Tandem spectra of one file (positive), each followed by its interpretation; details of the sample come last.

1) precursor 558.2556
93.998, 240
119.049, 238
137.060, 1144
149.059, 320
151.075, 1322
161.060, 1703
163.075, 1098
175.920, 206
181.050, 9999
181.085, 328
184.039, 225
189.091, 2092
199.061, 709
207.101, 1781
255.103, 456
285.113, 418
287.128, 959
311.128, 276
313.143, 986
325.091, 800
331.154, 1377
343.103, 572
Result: C26H40NO12+; most likely C26H36O12 as [M+NH4]+. No structure assigned. Retention 163 s.
Peak formulas, by exact mass: 137.060 C8H9O2+; 151.075 C9H11O2+; 161.060 C10H9O2+; 163.075 C10H11O2+; 181.050 C9H9O4+; 189.091 C12H13O2+; 199.061 C9H11O5+; 207.101 C12H15O3+; 255.103 C16H15O3+; 285.113 C17H17O4+; 287.128 C17H19O4+; 325.091 C15H17O8+; 331.154 C19H23O5+; 343.103 C15H19O9+

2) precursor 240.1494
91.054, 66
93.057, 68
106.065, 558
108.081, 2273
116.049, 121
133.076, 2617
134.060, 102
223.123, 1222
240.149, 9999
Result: Level 2: Ditolylguanidine | C15H17N3 | [M+H]+ | Cc1ccccc1N=C(N)Nc1ccccc1C. Belongs to Benzenoids > Benzene and substituted derivatives. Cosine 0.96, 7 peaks. Retention 183 s.
Peak formulas, by exact mass: 91.054 C7H7+ from *c1ccccc1C; 106.065 C7H8N+ from *Nc1ccccc1C; 108.081 C7H10N+ from *Nc1ccccc1C; 116.049 C8H6N+; 133.076 C8H9N2+ from *C(N)=Nc1ccccc1C; 223.123 C15H15N2+; 240.149 C15H18N3+ precursor

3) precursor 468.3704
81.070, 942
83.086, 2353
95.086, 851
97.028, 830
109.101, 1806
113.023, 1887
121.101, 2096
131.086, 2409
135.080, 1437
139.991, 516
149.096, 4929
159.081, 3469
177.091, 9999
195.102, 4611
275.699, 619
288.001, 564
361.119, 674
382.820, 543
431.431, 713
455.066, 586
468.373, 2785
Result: C27H50NO5+; most likely C27H46O5 as [M+NH4]+. No structure assigned. Retention 490 s.
Peak formulas, by exact mass: 81.070 C6H9+; 83.086 C6H11+; 95.086 C7H11+; 97.028 C5H5O2+; 109.101 C8H13+; 113.023 C5H5O3+; 121.101 C9H13+; 131.086 C10H11+; 135.080 C9H11O+; 149.096 C10H13O+; 159.081 C11H11O+; 177.091 C11H13O2+; 195.102 C11H15O3+; 468.373 C27H50NO5+ precursor

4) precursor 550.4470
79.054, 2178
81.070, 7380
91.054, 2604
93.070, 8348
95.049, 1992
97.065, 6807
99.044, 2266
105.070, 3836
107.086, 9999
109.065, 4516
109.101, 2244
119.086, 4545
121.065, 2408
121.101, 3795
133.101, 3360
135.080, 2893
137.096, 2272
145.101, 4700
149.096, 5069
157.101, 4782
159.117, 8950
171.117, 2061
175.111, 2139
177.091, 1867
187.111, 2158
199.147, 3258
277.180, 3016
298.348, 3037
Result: Composition C33H60NO5+; not identified further. Retention 515 s.
Peak formulas, by exact mass: 79.054 C6H7+; 81.070 C6H9+; 91.054 C7H7+; 93.070 C7H9+; 95.049 C6H7O+; 97.065 C6H9O+; 99.044 C5H7O2+; 105.070 C8H9+; 107.086 C8H11+; 109.065 C7H9O+; 109.101 C8H13+; 119.086 C9H11+; 121.065 C8H9O+; 121.101 C9H13+; 133.101 C10H13+; 135.080 C9H11O+; 137.096 C9H13O+; 145.101 C11H13+; 149.096 C10H13O+; 157.101 C12H13+; 159.117 C12H15+; 171.117 C13H15+; 175.111 C12H15O+; 177.091 C11H13O2+; 187.111 C13H15O+; 277.180 C17H25O3+; 298.348 C20H44N+

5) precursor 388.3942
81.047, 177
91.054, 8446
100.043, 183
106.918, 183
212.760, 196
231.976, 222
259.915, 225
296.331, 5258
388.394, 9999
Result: Composition C27H50N+; not identified further. Class: Benzene and substituted derivatives. Retention 580 s.
Peak formulas, by exact mass: 91.054 C7H7+; 296.331 C20H42N+; 388.394 C27H50N+ precursor

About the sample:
Species named by the depositors: Homo sapiens
Instrument: Q Exactive
This injection: extract: ethanol; setting: house; material: surface swab
Dataset: Homechem LCMS data
